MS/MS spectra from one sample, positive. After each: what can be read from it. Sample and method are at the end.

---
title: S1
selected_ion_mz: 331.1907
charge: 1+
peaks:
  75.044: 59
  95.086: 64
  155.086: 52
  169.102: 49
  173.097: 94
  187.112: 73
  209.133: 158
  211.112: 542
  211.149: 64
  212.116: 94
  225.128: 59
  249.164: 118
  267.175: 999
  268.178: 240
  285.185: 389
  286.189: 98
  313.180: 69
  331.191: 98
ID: Ion formula C20H27O4+; adduct and structure open. Likely class: Prenol lipids. It comes off at 202 s.
Annotated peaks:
75.044 = C3H7O2+
95.086 = C7H11+
155.086 = C12H11+
169.102 = C13H13+
173.097 = C12H13O+
187.112 = C13H15O+
209.133 = C16H17+
211.112 = C15H15O+
211.149 = C16H19+
225.128 = C16H17O+
249.164 = C19H21+ (CH6O4 lost)
267.175 = C19H23O+ (CH2O2 + H2O lost)
285.185 = C19H25O2+ (CH2O2 lost)
313.180 = C20H25O3+ (H2O lost)
331.191 = C20H27O4+ (precursor)

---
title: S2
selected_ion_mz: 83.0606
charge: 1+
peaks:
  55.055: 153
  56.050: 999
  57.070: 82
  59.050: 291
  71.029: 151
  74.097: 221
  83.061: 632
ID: C4H7N2+; most likely C4H6N2 as [M+H]+. No structure assigned. It comes off at 104 s.
Chance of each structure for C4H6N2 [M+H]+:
Fomepizole, Cc1cn[nH]c1: 0.31
4-methylimidazole, Cc1cnc[nH]1: 0.06
something else: 0.63
Annotated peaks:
56.050 = C3H6N+ (HCN lost)
83.061 = C4H7N2+ (precursor)

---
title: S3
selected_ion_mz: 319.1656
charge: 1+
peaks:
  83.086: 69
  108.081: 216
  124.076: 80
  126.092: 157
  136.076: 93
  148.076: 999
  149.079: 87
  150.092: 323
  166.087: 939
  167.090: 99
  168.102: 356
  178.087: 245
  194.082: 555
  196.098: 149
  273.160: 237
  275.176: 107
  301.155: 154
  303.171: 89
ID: C17H23N2O4+; most likely C17H22N2O4 as [M+H]+. No structure assigned. It comes off at 188 s.
Annotated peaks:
83.086 = C6H11+
108.081 = C7H10N+
124.076 = C7H10NO+
126.092 = C7H12NO+
136.076 = C8H10NO+
148.076 = C9H10NO+
150.092 = C9H12NO+
166.087 = C9H12NO2+
168.102 = C9H14NO2+
178.087 = C10H12NO2+
194.082 = C10H12NO3+
196.098 = C10H14NO3+
273.160 = C16H21N2O2+ (CH2O2 lost)
275.176 = C16H23N2O2+ (CO2 lost)
301.155 = C17H21N2O3+ (H2O lost)

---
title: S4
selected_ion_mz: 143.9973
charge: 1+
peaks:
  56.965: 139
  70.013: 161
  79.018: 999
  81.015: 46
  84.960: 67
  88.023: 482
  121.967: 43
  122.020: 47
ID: No annotation. It comes off at 120 s.

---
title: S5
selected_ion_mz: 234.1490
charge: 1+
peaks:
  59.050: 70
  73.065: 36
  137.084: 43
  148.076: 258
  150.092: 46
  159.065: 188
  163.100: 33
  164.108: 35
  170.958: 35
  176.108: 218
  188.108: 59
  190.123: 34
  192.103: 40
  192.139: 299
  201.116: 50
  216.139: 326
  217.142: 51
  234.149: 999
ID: Ion formula C14H20NO2+; adduct and structure open. It comes off at 150 s.
Annotated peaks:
59.050 = C3H7O+
73.065 = C4H9O+
137.084 = C8H11NO+•
148.076 = C9H10NO+ (C5H10O lost)
150.092 = C9H12NO+ (C5H8O lost)
163.100 = C10H13NO+•
164.108 = C10H14NO+ (C4H6O lost)
176.108 = C11H14NO+ (C3H6O lost)
188.108 = C12H14NO+ (C2H6O lost)
190.123 = C12H16NO+ (C2H4O lost)
192.103 = C11H14NO2+ (C3H6 lost)
192.139 = C12H18NO+ (C2H2O lost)
201.116 = C13H15NO+•
216.139 = C14H18NO+ (H2O lost)
234.149 = C14H20NO2+ (precursor)

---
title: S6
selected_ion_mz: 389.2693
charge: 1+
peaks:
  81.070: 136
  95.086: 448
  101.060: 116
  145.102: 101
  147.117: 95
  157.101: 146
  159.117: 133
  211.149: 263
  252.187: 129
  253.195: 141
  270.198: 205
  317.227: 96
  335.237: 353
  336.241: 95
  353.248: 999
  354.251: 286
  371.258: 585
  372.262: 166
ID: Ion formula C24H37O4+; adduct and structure open. Likely class: Steroids and steroid derivatives. It comes off at 209 s.
Annotated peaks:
81.070 = C6H9+
95.086 = C7H11+
101.060 = C5H9O2+
145.102 = C11H13+
147.117 = C11H15+
157.101 = C12H13+
159.117 = C12H15+
211.149 = C16H19+
252.187 = C19H24+•
253.195 = C19H25+
270.198 = C19H26O+•
317.227 = C24H29+ (H8O4 lost)
335.237 = C24H31O+ (3 H2O lost)
353.248 = C24H33O2+ (2 H2O lost)
371.258 = C24H35O3+ (H2O lost)

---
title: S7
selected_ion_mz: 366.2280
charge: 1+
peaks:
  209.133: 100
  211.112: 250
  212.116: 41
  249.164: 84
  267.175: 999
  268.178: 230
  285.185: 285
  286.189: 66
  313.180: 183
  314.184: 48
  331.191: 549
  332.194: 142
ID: C20H32NO5+; most likely C20H28O5 as [M+NH4]+. No structure assigned. Likely class: Prenol lipids. It comes off at 204 s.
Annotated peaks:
249.164 = C19H21+
267.175 = C19H23O+ (CH9NO4 lost)
285.185 = C19H25O2+ (CH7NO3 lost)
313.180 = C20H25O3+ (2 H2O + NH3 lost)
331.191 = C20H27O4+ (H2O + NH3 lost)

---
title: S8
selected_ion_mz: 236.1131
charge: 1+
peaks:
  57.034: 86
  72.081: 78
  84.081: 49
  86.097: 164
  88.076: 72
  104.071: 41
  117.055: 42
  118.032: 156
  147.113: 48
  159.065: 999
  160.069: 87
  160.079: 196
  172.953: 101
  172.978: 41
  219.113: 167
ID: Ion formula C9H18NO6+; adduct and structure open. It comes off at 96 s.
Chance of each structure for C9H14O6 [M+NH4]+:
triacetin, CC(=O)OCC(COC(C)=O)OC(C)=O: 0.30
something else: 0.70
Annotated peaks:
57.034 = C3H5O+
72.081 = C4H10N+
84.081 = C5H10N+
86.097 = C5H12N+
88.076 = C4H10NO+
104.071 = C4H10NO2+
117.055 = C5H9O3+
159.065 = C7H11O4+ (C2H7NO2 lost)

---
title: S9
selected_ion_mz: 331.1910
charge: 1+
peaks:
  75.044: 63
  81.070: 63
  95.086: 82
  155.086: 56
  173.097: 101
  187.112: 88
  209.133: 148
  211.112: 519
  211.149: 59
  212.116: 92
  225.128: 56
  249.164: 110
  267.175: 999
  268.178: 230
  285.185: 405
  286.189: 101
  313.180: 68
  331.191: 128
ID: Ion formula C20H27O4+; adduct and structure open. Likely class: Prenol lipids. It comes off at 191 s.
Annotated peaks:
75.044 = C3H7O2+
81.070 = C6H9+
95.086 = C7H11+
155.086 = C12H11+
173.097 = C12H13O+
187.112 = C13H15O+
209.133 = C16H17+
211.112 = C15H15O+
211.149 = C16H19+
225.128 = C16H17O+
249.164 = C19H21+ (CH6O4 lost)
267.175 = C19H23O+ (CH2O2 + H2O lost)
285.185 = C19H25O2+ (CH2O2 lost)
313.180 = C20H25O3+ (H2O lost)
331.191 = C20H27O4+ (precursor)

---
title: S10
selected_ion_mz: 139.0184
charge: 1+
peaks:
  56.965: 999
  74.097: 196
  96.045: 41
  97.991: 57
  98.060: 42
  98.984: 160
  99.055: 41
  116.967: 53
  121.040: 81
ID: No annotation. It comes off at 164 s.

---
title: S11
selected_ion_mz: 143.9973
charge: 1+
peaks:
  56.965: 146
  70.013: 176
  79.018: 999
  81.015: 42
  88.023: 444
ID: No confident match or formula. It comes off at 159 s.

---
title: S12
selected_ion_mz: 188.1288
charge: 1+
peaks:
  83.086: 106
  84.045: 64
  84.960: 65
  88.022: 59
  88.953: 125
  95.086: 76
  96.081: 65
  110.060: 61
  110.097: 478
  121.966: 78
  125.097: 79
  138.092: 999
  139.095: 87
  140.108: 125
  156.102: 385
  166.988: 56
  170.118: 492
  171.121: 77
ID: C9H18NO3+; most likely C9H17NO3 as [M+H]+. No structure assigned. It comes off at 127 s.
Annotated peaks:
83.086 = C6H11+
84.045 = C4H6NO+
95.086 = C7H11+ (C2H7NO3 lost)
96.081 = C6H10N+ (C3H8O3 lost)
110.060 = C6H8NO+ (C3H10O2 lost)
110.097 = C7H12N+ (C2H6O3 lost)
125.097 = C8H13O+ (CH5NO2 lost)
138.092 = C8H12NO+ (CH6O2 lost)
140.108 = C8H14NO+ (CH4O2 lost)
156.102 = C8H14NO2+ (CH4O lost)
170.118 = C9H16NO2+ (H2O lost)

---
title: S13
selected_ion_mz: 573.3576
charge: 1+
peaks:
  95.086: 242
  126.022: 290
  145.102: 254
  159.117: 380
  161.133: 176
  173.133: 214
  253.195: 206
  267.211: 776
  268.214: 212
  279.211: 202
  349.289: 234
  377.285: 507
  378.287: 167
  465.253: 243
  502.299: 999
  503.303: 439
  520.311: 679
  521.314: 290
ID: C29H53N2O7S+; most likely C29H49NO7S as [M+NH4]+. No structure assigned. Likely class: Steroids and steroid derivatives. It comes off at 237 s.
Annotated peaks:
95.086 = C7H11+
126.022 = C2H8NO3S+
145.102 = C11H13+
159.117 = C12H15+
161.133 = C12H17+
173.133 = C13H17+
253.195 = C19H25+
267.211 = C20H27+
502.299 = C29H44NO4S+ (H9NO3 lost)
520.311 = C29H46NO5S+ (2 H2O + NH3 lost)

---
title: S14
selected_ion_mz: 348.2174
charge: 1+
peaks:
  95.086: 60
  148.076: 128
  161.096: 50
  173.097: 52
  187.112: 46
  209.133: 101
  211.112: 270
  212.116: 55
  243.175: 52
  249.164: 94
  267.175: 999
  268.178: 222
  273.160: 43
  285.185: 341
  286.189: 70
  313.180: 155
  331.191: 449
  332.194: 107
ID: C20H30NO4+; most likely C20H26O4 as [M+NH4]+. No structure assigned. It comes off at 193 s.
Chance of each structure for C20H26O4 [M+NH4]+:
C=C(CO)c1ccc2c(c1)C(O)CC1C(C)(C(=O)O)CCCC21C: 0.07
15-Hydroxy-7-oxodehydroabietic acid, CC(C)(O)c1ccc2c(c1)C(=O)CC1C(C)(C(=O)O)CCCC21C: 0.03
something else: 0.90
Annotated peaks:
95.086 = C7H11+
161.096 = C11H13O+
173.097 = C12H13O+
187.112 = C13H15O+
243.175 = C17H23O+
249.164 = C19H21+ (CH9NO4 lost)
267.175 = C19H23O+ (CH7NO3 lost)
285.185 = C19H25O2+ (CH5NO2 lost)
313.180 = C20H25O3+ (H2O + NH3 lost)
331.191 = C20H27O4+ (NH3 lost)

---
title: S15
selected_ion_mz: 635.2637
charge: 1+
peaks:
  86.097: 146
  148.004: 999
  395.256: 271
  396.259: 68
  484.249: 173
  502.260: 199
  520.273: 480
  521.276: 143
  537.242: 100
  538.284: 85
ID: Unknown. It comes off at 185 s.

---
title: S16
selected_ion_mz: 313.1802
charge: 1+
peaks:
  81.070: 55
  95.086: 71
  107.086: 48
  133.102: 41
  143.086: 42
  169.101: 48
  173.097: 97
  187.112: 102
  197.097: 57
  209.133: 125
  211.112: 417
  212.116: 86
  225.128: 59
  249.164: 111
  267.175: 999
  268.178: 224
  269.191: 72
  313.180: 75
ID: Ion formula C20H25O3+; adduct and structure open. It comes off at 203 s.
Annotated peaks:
81.070 = C6H9+
95.086 = C7H11+
107.086 = C8H11+
133.102 = C10H13+
143.086 = C11H11+
169.101 = C13H13+
173.097 = C12H13O+
187.112 = C13H15O+
197.097 = C14H13O+
209.133 = C16H17+
211.112 = C15H15O+
225.128 = C16H17O+ (C4H8O2 lost)
249.164 = C19H21+ (CH2O2 + H2O lost)
267.175 = C19H23O+ (CH2O2 lost)
269.191 = C19H25O+ (CO2 lost)
313.180 = C20H25O3+ (precursor)

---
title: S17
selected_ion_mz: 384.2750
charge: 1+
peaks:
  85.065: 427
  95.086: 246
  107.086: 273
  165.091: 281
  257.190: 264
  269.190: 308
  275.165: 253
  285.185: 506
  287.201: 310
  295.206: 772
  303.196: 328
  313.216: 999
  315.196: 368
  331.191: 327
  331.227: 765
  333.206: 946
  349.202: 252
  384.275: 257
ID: C21H38NO5+; most likely C21H34O5 as [M+NH4]+. No structure assigned. It comes off at 177 s.
Annotated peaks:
85.065 = C5H9O+
95.086 = C7H11+
107.086 = C8H11+
165.091 = C10H13O2+
257.190 = C18H25O+
269.190 = C19H25O+
285.185 = C19H25O2+ (C2H13NO3 lost)
287.201 = C19H27O2+ (C2H11NO3 lost)
295.206 = C21H27O+ (H11NO4 lost)
303.196 = C19H27O3+ (C2H11NO2 lost)
313.216 = C21H29O2+ (H9NO3 lost)
331.227 = C21H31O3+ (2 H2O + NH3 lost)
384.275 = C21H38NO5+ (precursor)

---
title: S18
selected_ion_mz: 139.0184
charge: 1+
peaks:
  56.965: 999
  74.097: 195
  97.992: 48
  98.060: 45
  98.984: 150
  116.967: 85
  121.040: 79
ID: No annotation. It comes off at 143 s.

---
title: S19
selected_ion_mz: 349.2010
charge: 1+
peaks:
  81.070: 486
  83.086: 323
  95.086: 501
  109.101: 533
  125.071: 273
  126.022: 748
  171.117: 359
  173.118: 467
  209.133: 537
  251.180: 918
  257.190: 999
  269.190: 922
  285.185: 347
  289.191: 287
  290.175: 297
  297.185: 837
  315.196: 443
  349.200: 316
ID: Ion formula C20H29O5+; adduct and structure open. It comes off at 229 s.
Annotated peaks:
81.070 = C6H9+
83.086 = C6H11+
95.086 = C7H11+
109.101 = C8H13+
171.117 = C13H15+
173.118 = C9H17O3+
251.180 = C19H23+ (CH6O5 lost)
257.190 = C18H25O+ (C2H4O4 lost)
269.190 = C19H25O+ (CH4O4 lost)
285.185 = C19H25O2+ (CH2O2 + H2O lost)
349.200 = C20H29O5+ (precursor)

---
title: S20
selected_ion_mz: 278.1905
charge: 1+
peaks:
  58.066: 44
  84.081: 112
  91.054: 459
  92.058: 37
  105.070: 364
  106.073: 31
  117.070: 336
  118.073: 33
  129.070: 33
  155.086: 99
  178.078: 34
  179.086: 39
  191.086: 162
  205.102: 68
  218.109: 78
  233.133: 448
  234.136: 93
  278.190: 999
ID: [M+H]+ of Amitriptyline (C20H23N); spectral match. C1Cc2ccccc2C(=CCCN(C)C)c2ccccc21. Compound class: Benzenoids > Dibenzocycloheptenes. It comes off at 224 s.
Annotated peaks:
58.066 = C3H8N+ dimethyliminium
84.081 = C5H10N+
91.054 = C7H7+ benzyl/tropylium
105.070 = C8H9+
117.070 = C9H9+
129.070 = C10H9+
155.086 = C12H11+
179.086 = C14H11+ (C6H13N lost)
191.086 = C15H11+ (C5H13N lost)
205.102 = C16H13+ (piece *C=C1c2ccccc2CCc2ccccc21)
218.109 = C17H14+•
233.133 = C18H17+ (C2H7N lost)
278.190 = C20H24N+ (precursor)

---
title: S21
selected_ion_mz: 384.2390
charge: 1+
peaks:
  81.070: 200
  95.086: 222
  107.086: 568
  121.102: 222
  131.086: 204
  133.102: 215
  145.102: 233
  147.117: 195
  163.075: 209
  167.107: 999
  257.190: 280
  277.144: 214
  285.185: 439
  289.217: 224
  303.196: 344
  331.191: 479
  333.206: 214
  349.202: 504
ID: C20H34NO6+; most likely C20H30O6 as [M+NH4]+. No structure assigned. It comes off at 217 s.
Annotated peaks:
81.070 = C6H9+
95.086 = C7H11+
107.086 = C8H11+
121.102 = C9H13+
131.086 = C10H11+
133.102 = C10H13+
145.102 = C11H13+
147.117 = C11H15+
163.075 = C10H11O2+
167.107 = C10H15O2+
257.190 = C18H25O+
285.185 = C19H25O2+ (CH9NO4 lost)
289.217 = C19H29O2+ (CH5NO4 lost)
303.196 = C19H27O3+ (CH7NO3 lost)
331.191 = C20H27O4+ (2 H2O + NH3 lost)
349.202 = C20H29O5+ (H2O + NH3 lost)

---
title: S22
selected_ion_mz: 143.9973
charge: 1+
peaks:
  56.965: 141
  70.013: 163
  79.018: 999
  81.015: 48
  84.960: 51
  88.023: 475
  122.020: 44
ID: Not annotated. It comes off at 130 s.

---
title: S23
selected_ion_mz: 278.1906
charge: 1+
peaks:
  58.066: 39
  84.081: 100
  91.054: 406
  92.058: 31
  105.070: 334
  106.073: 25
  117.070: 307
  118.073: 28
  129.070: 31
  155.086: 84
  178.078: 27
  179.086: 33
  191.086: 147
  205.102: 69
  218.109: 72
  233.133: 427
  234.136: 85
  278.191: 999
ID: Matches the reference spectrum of Amitriptyline. Formula C20H23N, ion [M+H]+, structure c12ccccc1CCc1ccccc1C2=CCCN(C)C. It comes off at 234 s.
Annotated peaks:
58.066 = C3H8N+ dimethyliminium
84.081 = C5H10N+
91.054 = C7H7+ benzyl/tropylium
105.070 = C8H9+
117.070 = C9H9+
129.070 = C10H9+
155.086 = C12H11+
179.086 = C14H11+ (C6H13N lost)
191.086 = C15H11+ (C5H13N lost)
205.102 = C16H13+ (piece *C=C1c2ccccc2CCc2ccccc21)
218.109 = C17H14+•
233.133 = C18H17+ (C2H7N lost)
278.191 = C20H24N+ (precursor)

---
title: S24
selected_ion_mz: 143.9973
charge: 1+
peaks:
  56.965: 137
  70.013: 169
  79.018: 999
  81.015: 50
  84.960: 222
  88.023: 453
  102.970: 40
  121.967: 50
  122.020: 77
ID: Unassigned. It comes off at 98 s.

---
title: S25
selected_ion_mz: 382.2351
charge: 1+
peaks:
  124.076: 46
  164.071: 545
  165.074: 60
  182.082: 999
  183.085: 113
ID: Unassigned. It comes off at 155 s.

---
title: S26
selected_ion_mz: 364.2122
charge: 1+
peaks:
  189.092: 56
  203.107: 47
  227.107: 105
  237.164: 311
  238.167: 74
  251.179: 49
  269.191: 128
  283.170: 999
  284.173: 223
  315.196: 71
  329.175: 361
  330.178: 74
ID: C20H30NO5+; most likely C20H26O5 as [M+NH4]+. No structure assigned. Likely class: Prenol lipids. It comes off at 239 s.
Chance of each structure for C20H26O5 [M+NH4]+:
CC(C(=O)O)c1ccc2c(c1)C(O)CC1C(C)(C(=O)O)CCCC21C (in silico): 0.08
CC(CO)c1ccc2c(c1)C(=O)CC1C(C)(C(=O)O)CCC(O)C21C: 0.05
something else: 0.87
Annotated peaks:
189.092 = C12H13O2+
203.107 = C13H15O2+
237.164 = C18H21+
251.179 = C19H23+
269.191 = C19H25O+ (CH5NO4 lost)
283.170 = C19H23O2+ (CH7NO3 lost)
329.175 = C20H25O4+ (H2O + NH3 lost)

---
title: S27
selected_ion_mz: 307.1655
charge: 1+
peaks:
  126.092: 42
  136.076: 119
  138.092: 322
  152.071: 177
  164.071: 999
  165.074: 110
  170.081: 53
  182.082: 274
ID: Ion formula C16H23N2O4+; adduct and structure open. It comes off at 149 s.
Annotated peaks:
126.092 = C7H12NO+
136.076 = C8H10NO+
138.092 = C8H12NO+
152.071 = C8H10NO2+
164.071 = C9H10NO2+
170.081 = C8H12NO3+
182.082 = C9H12NO3+

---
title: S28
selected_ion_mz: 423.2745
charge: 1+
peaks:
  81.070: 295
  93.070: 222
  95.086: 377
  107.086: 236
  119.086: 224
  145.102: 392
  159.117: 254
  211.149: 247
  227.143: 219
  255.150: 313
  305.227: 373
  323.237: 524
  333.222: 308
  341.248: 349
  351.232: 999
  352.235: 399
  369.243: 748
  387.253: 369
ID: Ion formula C24H39O6+; adduct and structure open. It comes off at 191 s.
Annotated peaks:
81.070 = C6H9+
93.070 = C7H9+
95.086 = C7H11+
107.086 = C8H11+
119.086 = C9H11+
145.102 = C11H13+
159.117 = C12H15+
211.149 = C16H19+
227.143 = C16H19O+
305.227 = C23H29+
323.237 = C23H31O+
333.222 = C24H29O+ (H10O5 lost)
341.248 = C23H33O2+ (CH6O4 lost)
351.232 = C24H31O2+ (H8O4 lost)
369.243 = C24H33O3+ (3 H2O lost)
387.253 = C24H35O4+ (2 H2O lost)

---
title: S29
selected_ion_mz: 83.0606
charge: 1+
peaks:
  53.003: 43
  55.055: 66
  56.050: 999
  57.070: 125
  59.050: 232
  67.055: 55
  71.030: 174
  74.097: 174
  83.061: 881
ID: C4H7N2+; most likely C4H6N2 as [M+H]+. No structure assigned. It comes off at 93 s.
Chance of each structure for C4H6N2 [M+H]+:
Fomepizole, Cc1cn[nH]c1: 0.31
4-methylimidazole, Cc1cnc[nH]1: 0.06
something else: 0.63
Annotated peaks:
56.050 = C3H6N+ (HCN lost)
83.061 = C4H7N2+ (precursor)

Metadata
Sample origin: Mus musculus
Acquired on: Q Exactive
Sample metadata: material: feces
Data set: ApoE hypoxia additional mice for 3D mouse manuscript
Tags: bile acids, murine
Accession: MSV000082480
